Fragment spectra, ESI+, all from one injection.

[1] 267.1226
* 165.055 100 C9H9O3+ (loss of C5H10O2)
* 203.106 50 C13H15O2+ (loss of CH2O2 + H2O)
* 207.100 31 C12H15O3+ (loss of C2H4O2)
* 151.039 30 C8H7O3+ (loss of C6H12O2)
* 147.044 19 C9H7O2+ (loss of C5H12O3)
* 153.054 15 C8H9O3+ (loss of C6H10O2)
* 149.097 15
* 121.064 15 C8H9O+ (loss of C6H10O4)
* 163.113 14
* 166.059 13
* 189.090 13 C12H13O2+ (loss of C2H6O3)
* 185.095 12 C13H13O+ (loss of CH6O4)
* 161.097 12
* 91.053 10 C7H7+ (loss of C7H12O5)
What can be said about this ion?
The ion is C14H19O5+. Retention 295 s.

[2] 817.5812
* 355.263 100 C24H35O2+
* 373.273 37 C24H37O3+
* 356.266 26
* 374.276 9
* 337.251 6 C24H33O+
* 357.268 4
* 391.284 3
* 213.162 2
Which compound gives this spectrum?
The ion is C48H81O10+. Likely class: Steroids and steroid derivatives. Retention 363 s.
Chance of each structure for C24H40O5 [2M+H]+: cholic acid, CC(CCC(=O)O)C1CCC2C3C(O)CC4CC(O)CCC4(C)C3CC(O)C12C (0.30); none of these (0.70)

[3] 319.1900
* 165.090 100 C10H13O2+ (loss of C9H14O2)
* 203.105 42 C13H15O2+ (loss of C6H12O2)
* 149.095 22 C10H13O+ (loss of C9H14O3)
* 189.090 21 C12H13O2+ (loss of C7H14O2)
* 137.095 16 C9H13O+ (loss of C10H14O3)
* 177.091 13 C11H13O2+ (loss of C8H14O2)
* 166.093 12
* 205.122 10 C13H17O2+ (loss of C6H10O2)
* 175.110 9 C12H15O+ (loss of C7H12O3)
* 283.169 9 C19H23O2+ (loss of 2 H2O)
* 301.178 9 C19H25O3+ (loss of H2O)
* 204.109 8
* 188.082 7
* 119.085 7 C9H11+
Which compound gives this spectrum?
Ion C19H27O4+, likely [M+H]+ of C19H26O4; structure open. Retention 420 s.

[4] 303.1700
* 243.148 100 C15H19N2O+ (loss of C2H4O2)
* 303.170 27 C17H23N2O3+ (precursor)
* 244.152 20
* 215.116 20 C13H15N2O+ (loss of C4H8O2)
* 148.074 19 C9H10NO+ (loss of C8H13NO2)
* 230.140 17 C14H18N2O+•
* 166.085 13 C9H12NO2+ (loss of C8H11NO)
* 228.124 12 C14H16N2O+•
* 229.131 12 C14H17N2O+ (loss of C3H6O2)
* 215.154 10 C14H19N2+ (loss of C3H4O3)
* 180.101 8 C10H14NO2+ (loss of C7H9NO)
* 213.099 8
* 226.123 7 C15H16NO+ (loss of C2H7NO2)
* 274.129 6
Best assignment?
The ion is C17H23N2O3+. Retention 387 s.

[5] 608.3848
* 133.086 100 C6H13O3+ (*CCOCCOCCO)
* 177.112 77 C8H17O4+ (*CCOCCOCCOCCO)
* 221.138 19 C10H21O5+ (*CCOCCOCCOCCOCCO)
* 591.360 19 C26H55O14+ (loss of NH3)
* 265.164 13 C12H25O6+ (*CCOCCOCCOCCOCCOCCO)
* 134.090 13
* 129.102 12
* 89.061 11
* 164.069 10 C9H10NO2+
* 136.076 10
* 215.141 10 C15H19O+
* 120.079 9
* 175.095 9
* 303.125 9
Annotation?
Best structure, with high confidence: HO-PEG13-OH, OCCOCCOCCOCCOCCOCCOCCOCCOCCOCCOCCOCCOCCO (C26H54O14, [M+NH4]+). Likely class: Organooxygen compounds. Retention 244 s.
Chance of each structure for C26H54O14 [M+NH4]+: HO-PEG13-OH, OCCOCCOCCOCCOCCOCCOCCOCCOCCOCCOCCOCCOCCO (0.92); none of these (0.08)

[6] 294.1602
* 170.096 100 C12H12N+ (loss of C6H8N2O)
* 184.112 65 C13H14N+ (loss of C5H6N2O)
* 294.159 22 C18H20N3O+ (precursor)
* 212.106 15 C14H14NO+ (*CC1CCc2c(c3ccccc3n2C)C1=O)
* 171.099 12
* 169.088 9
* 185.116 7
* 182.096 7 C13H12N+ (loss of C5H8N2O)
* 171.067 4
* 213.108 3
* 167.073 3
* 168.080 3 C12H10N+ (loss of C6H10N2O)
* 143.074 2
Which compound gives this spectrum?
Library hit: ondansetron; C18H19N3O; [M+H]+; Cc1nccn1CC1CCc2c(c3ccccc3n2C)C1=O. Belongs to Organoheterocyclic compounds / Indoles and derivatives. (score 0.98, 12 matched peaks). Retention 251 s.

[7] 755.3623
* 755.365 100 C41H46F3N8O3+ (precursor)
* 136.075 26 C8H10NO+
* 303.172 21
* 180.102 19
* 753.374 16
* 321.015 15
* 187.105 14
* 302.107 14
* 332.098 13
* 124.073 13 C5H8N4+•
* 342.134 13
* 215.130 13
* 284.122 12
* 197.122 12
What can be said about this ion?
Formula only (level 4): C41H45F3N8O3, [M+H]+. Retention 262 s.

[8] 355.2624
* 145.100 100 C11H13+
* 133.100 87 C10H13+
* 215.179 80 C16H23+ (loss of C8H12O2)
* 119.085 67 C9H11+
* 135.117 63 C10H15+
* 159.116 63 C12H15+ (loss of C12H20O2)
* 149.133 61 C11H17+
* 161.132 54 C12H17+ (loss of C12H18O2)
* 147.115 53
* 201.162 51 C15H21+ (loss of C9H14O2)
* 109.101 46 C8H13+
* 261.185 43 C17H25O2+ (loss of C7H10)
* 107.085 41 C8H11+
* 105.069 41 C8H9+
Identity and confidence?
The ion is C24H35O2+. Retention 398 s.

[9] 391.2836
* 355.262 100 C24H35O2+ (loss of 2 H2O)
* 213.163 23 C16H21+ (loss of C8H18O4)
* 337.252 21 C24H33O+ (loss of 3 H2O)
* 145.101 20 C11H13+
* 356.265 19
* 147.116 19 C11H15+
* 159.116 16 C12H15+
* 199.147 16 C15H19+ (loss of C9H20O4)
* 161.132 13 C12H17+
* 207.137 12 C13H19O2+ (loss of C11H20O2)
* 119.085 12 C9H11+
* 173.132 11 C13H17+
* 319.241 11 C24H31+ (loss of H8O4)
* 133.100 10 C10H13+
Identity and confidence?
The ion is C24H39O4+. Retention 364 s.

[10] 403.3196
* 385.309 100 C26H41O2+ (loss of H2O)
* 145.100 50 C11H13+
* 159.116 39 C12H15+
* 227.178 35 C17H23+ (loss of C9H20O3)
* 255.209 35 C19H27+ (loss of C7H16O3)
* 253.195 33
* 213.163 33 C16H21+ (loss of C10H22O3)
* 386.312 30
* 173.131 30 C13H17+
* 147.116 28 C11H15+
* 133.101 26 C10H13+
* 239.178 25
* 199.147 24 C15H19+
* 187.147 21 C14H19+
What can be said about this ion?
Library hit: CC(CCC(O)CCO)C1CCC2C3C(O)CC4CC(O)CCC4(C)C3CC(O)C12C; C26H46O5; [M+H-2H2O]+. Isomers are not excluded. Retention 413 s.

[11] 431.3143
* 413.303 100 C27H41O3+ (loss of H2O)
* 145.101 47 C11H13+
* 173.132 42 C13H17+
* 414.306 40
* 245.045 32
* 199.148 32 C15H19+
* 227.178 31 C17H23+
* 161.133 30 C12H17+
* 159.115 27 C12H15+
* 353.243 24
* 255.209 24 C19H27+ (loss of C8H16O4)
* 381.314 22
* 213.163 21 C16H21+
* 253.192 21 C19H25+ (loss of C8H18O4)
What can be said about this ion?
The ion is C27H43O4+. Retention 437 s.

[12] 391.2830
* 355.261 100 C24H35O2+ (loss of 2 H2O)
* 165.091 38 C10H13O2+
* 213.164 29 C16H21+ (loss of C8H18O4)
* 147.117 26 C11H15+
* 159.117 25 C12H15+
* 356.265 23
* 119.085 23 C9H11+
* 161.131 22 C12H17+
* 337.251 21 C24H33O+ (loss of 3 H2O)
* 145.102 20
* 133.100 18 C10H13+
* 203.106 17 C13H15O2+ (loss of C11H24O2)
* 157.100 16 C12H13+
* 319.240 15 C24H31+ (loss of H8O4)
Best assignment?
The ion is C24H39O4+. Likely class: Steroids and steroid derivatives. Retention 365 s.

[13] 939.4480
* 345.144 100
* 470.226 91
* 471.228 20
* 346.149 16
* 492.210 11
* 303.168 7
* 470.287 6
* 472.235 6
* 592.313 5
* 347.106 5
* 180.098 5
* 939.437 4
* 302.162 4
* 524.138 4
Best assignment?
No annotation. Retention 343 s.

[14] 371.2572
* 353.248 100 C24H33O2+ (loss of H2O)
* 145.100 64 C11H13+
* 371.256 56 C24H35O3+ (precursor)
* 157.101 51 C12H13+
* 335.235 44 C24H31O+ (loss of 2 H2O)
* 119.086 43 C9H11+
* 197.131 41 C15H17+ (loss of C9H18O3)
* 159.118 39
* 173.132 37 C13H17+ (loss of C11H18O3)
* 211.149 36
* 153.093 33
* 161.130 31
* 227.143 31 C16H19O+ (loss of C8H16O2)
* 355.258 30
Best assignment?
The ion is C24H35O3+. Likely class: Steroids and steroid derivatives. Retention 360 s.

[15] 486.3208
* 486.320 100 C29H44NO5+ (precursor)
* 468.309 34 C29H42NO4+ (loss of H2O)
* 450.299 21 C29H40NO3+ (loss of 2 H2O)
* 469.313 12
* 451.302 7
* 432.288 5 C29H38NO2+ (loss of 3 H2O)
* 470.316 3
* 186.089 1
* 452.306 1
* 200.105 1
* 133.100 1
* 202.122 1
* 121.100 1
* 433.292 1
Identity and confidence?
The ion is C29H44NO5+. Retention 376 s.

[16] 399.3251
* 381.314 100 C27H41O+ (loss of H2O)
* 145.101 48 C11H13+
* 397.268 46
* 159.118 33
* 255.210 28 C19H27+ (loss of C8H16O2)
* 213.161 28
* 173.131 27 C13H17+
* 171.115 25
* 135.118 25
* 199.148 25 C15H19+
* 109.101 23 C8H13+
* 215.178 23 C16H23+ (loss of C11H20O2)
* 239.181 23
* 147.116 22 C11H15+
Annotation?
The ion is C27H43O2+. Likely class: Steroids and steroid derivatives. Retention 438 s.

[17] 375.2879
* 147.117 100 C11H15+
* 357.277 79 C24H37O2+ (loss of H2O)
* 311.273 74 C23H35+ (loss of CH2O2 + H2O)
* 159.115 68 C12H15+
* 161.130 68
* 213.161 63
* 185.131 63 C14H17+ (loss of C10H22O3)
* 355.261 62
* 135.115 58
* 339.266 51 C24H35O+ (loss of 2 H2O)
* 201.163 51 C15H21+ (loss of C9H18O3)
* 145.101 50 C11H13+
* 149.133 50 C11H17+
* 119.087 49
Which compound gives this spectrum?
Level 3: related to the [M+H-H2O]+ ion of 12-Ketolithocholic acid, CC(CCC(=O)O)C1CCC2C3CCC4CC(O)CCC4(C)C3CC(=O)C12C, with +H2 (+2.0157 Da). Ion formula C24H39O3+. Probably two more hydrogens (a reduced form); the site is not known. The scaffold is a hypothesis. Retention 430 s.

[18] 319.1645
* 148.075 100 C9H10NO+ (loss of C8H13NO3)
* 166.086 71 C9H12NO2+ (loss of C8H11NO2)
* 194.080 52 C10H12NO3+ (loss of C7H11NO)
* 134.060 22 C8H8NO+ (loss of C9H15NO3)
* 176.070 20 C10H10NO2+ (loss of C7H13NO2)
* 106.065 14 C7H8N+
* 149.081 13
* 132.081 11 C9H10N+ (loss of C8H13NO4)
* 124.076 11 C7H10NO+ (loss of C10H13NO3)
* 167.088 10
* 135.068 10
* 259.144 9 C15H19N2O2+ (loss of C2H4O2)
* 195.084 8
* 136.075 6 C8H10NO+ (loss of C9H13NO3)
What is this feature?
Ion C17H23N2O4+, likely [M+H]+ of C17H22N2O4; structure open. Retention 290 s.

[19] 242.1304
* 168.057 100 C9H11ClN+ (loss of C4H10O)
* 116.061 32 C9H8+•
* 170.054 30
* 115.054 26 C9H7+ (loss of C4H14ClNO)
* 151.030 21
* 133.088 9
* 169.060 9
* 153.030 7
* 132.080 7 C9H10N+ (loss of C4H11ClO)
* 117.060 4
* 143.059 3
* 152.032 2
* 131.072 2
What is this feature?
Best structure, with high confidence: threo-Dihydrobupropion, CC(NC(C)(C)C)C(O)c1cccc(Cl)c1 (C13H20ClNO, [M+H]+). Likely class: Benzene and substituted derivatives. Retention 255 s.
Chance of each structure for C13H20ClNO [M+H]+: threo-Dihydrobupropion, CC(NC(C)(C)C)C(O)c1cccc(Cl)c1 (0.96); none of these (0.04)

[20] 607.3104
* 180.101 100 C10H14NO2+
* 303.170 39 C17H23N2O3+
* 480.209 24 C26H30N3O6+ (loss of C7H13NO)
* 299.138 18 C17H19N2O3+
* 481.215 16
* 305.148 14 C16H21N2O4+
* 304.171 14
* 181.103 14
* 287.138 13 C16H19N2O3+
* 587.284 11
* 452.216 11 C25H30N3O5+ (loss of C8H13NO2)
* 462.202 11
* 303.133 9 C16H19N2O4+
* 301.154 8 C17H21N2O3+
What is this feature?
Ion C33H43N4O7+, likely [M+H]+ of C33H42N4O7; structure open. Retention 370 s.

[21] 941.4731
* 355.262 100 C24H35O2+
* 373.272 83 C24H37O3+
* 391.283 28 C24H39O4+
* 309.257 25 C23H33+
* 356.265 25
* 374.277 18
* 337.252 16 C24H33O+
* 392.286 6
* 310.260 6
* 245.153 6 C16H21O2+
* 338.255 5
* 375.280 5
* 389.267 4 C24H37O4+
* 357.270 4
Identity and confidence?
The ion is C48H77O14S2+. Retention 400 s.
Chance of each structure for C24H38O7S [2M+H]+: CC(CCC(=O)O)C1CCC2C3CCC4CC(OS(=O)(=O)O)CCC4(C)C3CC(=O)C12C (in silico) (0.18); none of these (0.82)

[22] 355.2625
* 201.162 100 C15H21+ (loss of C9H14O2)
* 147.116 92 C11H15+
* 135.116 89 C10H15+
* 121.100 86 C9H13+
* 149.132 79 C11H17+
* 159.116 79 C12H15+ (loss of C12H20O2)
* 133.100 78 C10H13+
* 161.132 73 C12H17+ (loss of C12H18O2)
* 105.069 73 C8H9+
* 119.085 62 C9H11+
* 145.100 58 C11H13+
* 107.085 58 C8H11+
* 215.178 50 C16H23+ (loss of C8H12O2)
* 261.185 45 C17H25O2+ (loss of C7H10)
Annotation?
The ion is C24H35O2+. Retention 396 s.

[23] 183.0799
* 165.069 100 C13H9+ (loss of H2O)
* 153.070 38 C12H9+ (loss of CH2O)
* 181.063 35
* 152.062 30 C12H8+•
* 183.079 21 C13H11O+ (precursor)
* 154.075 21
* 129.070 15 C10H9+ (loss of C3H2O)
* 115.054 13 C9H7+ (loss of C4H4O)
* 155.084 11 C12H11+ (loss of CO)
* 166.073 9
* 168.056 8
* 97.969 8
* 128.060 8
* 155.059 8
Which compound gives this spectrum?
The ion is C13H11O+. Retention 250 s.

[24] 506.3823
* 506.380 100 C30H52NO5+ (precursor)
* 132.101 86 C6H14NO2+
* 357.277 82 C24H37O2+ (loss of C6H15NO3)
* 485.331 59
* 486.341 54
* 161.130 46
* 358.280 45
* 133.102 43
* 221.151 38 C14H21O2+
* 261.185 36 C17H25O2+
* 135.116 36 C10H15+
* 339.268 35
* 180.101 35 C10H14NO2+
* 147.117 34 C11H15+
What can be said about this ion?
The ion is C30H52NO5+. Retention 411 s.

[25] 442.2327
* 299.138 100 C17H19N2O3+ (loss of C7H13NO2)
* 317.148 67 C17H21N2O4+ (loss of C7H11NO)
* 300.141 20
* 321.202 11 C17H27N3O3+•
* 180.102 10 C10H14NO2+
* 281.128 9 C17H17N2O2+ (loss of C7H15NO3)
* 318.152 9
* 240.123 8 C12H18NO4+
* 301.152 7 C17H21N2O3+ (loss of C7H11NO2)
* 120.081 7
* 320.195 6 C17H26N3O3+ (loss of C7H6O2)
* 226.110 6
* 166.090 6
* 221.127 5 C12H17N2O2+
Best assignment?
The ion is C24H32N3O5+. Retention 264 s.

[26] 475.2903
* 229.154 100 C11H21N2O3+
* 307.128 47 C15H19N2O5+ (loss of C10H20N2)
* 120.080 30 C8H10N+
* 290.101 30 C15H16NO5+ (loss of C10H23N3)
* 230.157 19
* 244.096 14 C14H14NO3+
* 219.147 12 C13H19N2O+
* 352.147 12
* 180.103 10
* 308.129 9
* 246.113 6
* 291.102 6
* 272.091 4 C15H14NO4+
* 351.155 4
Annotation?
Ion C25H39N4O5+, likely [M+H]+ of C25H38N4O5; structure open. Retention 276 s.

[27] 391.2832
* 355.261 100 C24H35O2+ (loss of 2 H2O)
* 147.116 50 C11H15+
* 159.116 37 C12H15+
* 145.100 37 C11H13+
* 133.101 34 C10H13+
* 161.131 30 C12H17+
* 337.251 28 C24H33O+ (loss of 3 H2O)
* 199.148 26 C15H19+ (loss of C9H20O4)
* 135.116 26 C10H15+
* 247.168 25 C16H23O2+ (loss of C8H16O2)
* 213.162 24 C16H21+ (loss of C8H18O4)
* 119.085 22 C9H11+
* 131.084 21 C10H11+
* 105.069 19 C8H9+
What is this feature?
Level 2: cholic acid | C24H40O5 | [M+H-H2O]+ | CC(CCC(=O)O)C1CCC2C3C(O)CC4CC(O)CCC4(C)C3CC(O)C12C Alternative with the same formula: 1,3,12-Trihydroxycholan-24-oic acid (CC(CCC(=O)O)C1CCC2C3CCC4CC(O)CC(O)C4(C)C3CC(O)C12C). (Lipids and lipid-like molecules > Steroids and steroid derivatives). Retention 374 s.

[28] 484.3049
* 484.305 100 C29H42NO5+ (precursor)
* 466.294 55 C29H40NO4+ (loss of H2O)
* 448.283 21 C29H38NO3+ (loss of 2 H2O)
* 387.252 15
* 467.298 14
* 449.288 6
* 388.256 4
* 430.274 3 C29H36NO2+ (loss of 3 H2O)
* 468.301 3
* 173.097 2
* 420.289 2 C28H38NO2+ (loss of CH2O2 + H2O)
* 145.099 2
* 351.230 2
* 180.098 1
Annotation?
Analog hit: PGB1 | CCCCCC(O)C=CC1=C(CCCCCCC(=O)O)C(=O)CC1 | [M+H]+ | delta +147.0684 | +C9H9NO. That gives C29H41NO5 ([M+H]+). The formula is firmer than the structure. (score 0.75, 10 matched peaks). Retention 346 s.

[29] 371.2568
* 353.246 100 C24H33O2+ (loss of H2O)
* 157.100 79 C12H13+
* 145.100 69 C11H13+
* 159.116 55 C12H15+
* 211.149 54
* 199.145 48
* 133.101 45 C10H13+
* 225.162 44 C17H21+ (loss of C7H14O3)
* 143.086 41 C11H11+
* 197.131 41 C15H17+ (loss of C9H18O3)
* 371.258 40 C24H35O3+ (precursor)
* 335.237 40 C24H31O+ (loss of 2 H2O)
* 185.132 38 C14H17+ (loss of C10H18O3)
* 147.116 32 C11H15+
Identity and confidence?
The ion is C24H35O3+. Likely class: Steroids and steroid derivatives. Retention 359 s.

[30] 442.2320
* 299.138 100 C17H19N2O3+ (loss of C7H13NO2)
* 317.148 75 C17H21N2O4+ (loss of C7H11NO)
* 180.101 39 C10H14NO2+
* 318.152 18
* 300.140 17
* 321.203 15
* 124.075 12 C7H10NO+
* 162.092 9 C10H12NO+
* 281.127 8 C17H17N2O2+ (loss of C7H15NO3)
* 136.075 6 C8H10NO+
* 120.080 6 C8H10N+
* 240.124 5
* 181.104 5
* 440.214 5
What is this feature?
The ion is C24H32N3O5+. Retention 269 s.

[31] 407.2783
* 353.247 100 C24H33O2+ (loss of 3 H2O)
* 213.163 100 C16H21+ (loss of C8H18O5)
* 307.241 74 C23H31+ (loss of CH8O5)
* 335.235 53 C24H31O+ (loss of H8O4)
* 243.138 51
* 159.116 41 C12H15+
* 325.252 38 C23H33O+ (loss of CH6O4)
* 145.101 36 C11H13+
* 197.132 34 C15H17+
* 371.256 31 C24H35O3+ (loss of 2 H2O)
* 199.146 31 C15H19+
* 354.251 29
* 211.146 27 C16H19+ (loss of C8H20O5)
* 157.101 27 C12H13+
What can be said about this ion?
C24H38O5, seen as [M+H]+. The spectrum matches 3-alpha-7-beta-12-keto, CC(CCC(=O)O)C1CCC2C3C(O)CC4CC(O)CCC4(C)C3CC(=O)C12C (MSI level 2). Stereochemistry is not determined. Retention 347 s.

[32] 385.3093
* 159.117 100 C12H15+
* 145.101 89 C11H13+
* 121.100 78 C9H13+
* 107.086 69
* 385.308 69 C26H41O2+ (precursor)
* 253.194 68 C19H25+ (loss of C7H16O2)
* 161.133 65
* 185.133 64 C14H17+
* 213.163 63 C16H21+ (loss of C10H20O2)
* 171.115 60
* 119.084 56 C9H11+
* 199.148 53 C15H19+ (loss of C11H22O2)
* 173.130 52
* 147.116 50 C11H15+
Which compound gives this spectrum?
The ion is C26H41O2+. Likely class: Steroids and steroid derivatives. Retention 414 s.

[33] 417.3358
* 381.314 100 C27H41O+ (loss of 2 H2O)
* 159.116 59 C12H15+
* 399.322 56 C27H43O2+ (loss of H2O)
* 145.100 53 C11H13+
* 119.084 34 C9H11+
* 253.195 34
* 215.178 33 C16H23+
* 255.208 30
* 382.317 30
* 161.132 30 C12H17+
* 147.117 29 C11H15+
* 213.162 28 C16H21+
* 109.100 26 C8H13+
* 121.100 24 C9H13+
Annotation?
Ion C27H45O3+, likely [M+H-2H2O]+ of C27H48O5; structure open. Likely class: Steroids and steroid derivatives. Retention 436 s.
Chance of each structure for C27H48O5 [M+H-2H2O]+: CC(CO)CC(O)CC(C)C1CCC2C3C(O)CC4CC(O)CCC4(C)C3CC(O)C12C (0.06); Latimerol, CC(CCCC(CO)CO)C1CCC2C3C(O)CC4CC(O)CCC4(C)C3CC(O)C12C (0.05); 5beta-Bufol, CC(CCCC(C)(O)CO)C1CCC2C3C(O)CC4CC(O)CCC4(C)C3CC(O)C12C (0.04); none of these (0.85)

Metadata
The study covers: Homo sapiens, Rattus norvegicus
Mass spectrometer: maXis
Preparation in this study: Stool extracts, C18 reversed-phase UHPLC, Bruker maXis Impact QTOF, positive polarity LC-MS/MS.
Material: stool
Method: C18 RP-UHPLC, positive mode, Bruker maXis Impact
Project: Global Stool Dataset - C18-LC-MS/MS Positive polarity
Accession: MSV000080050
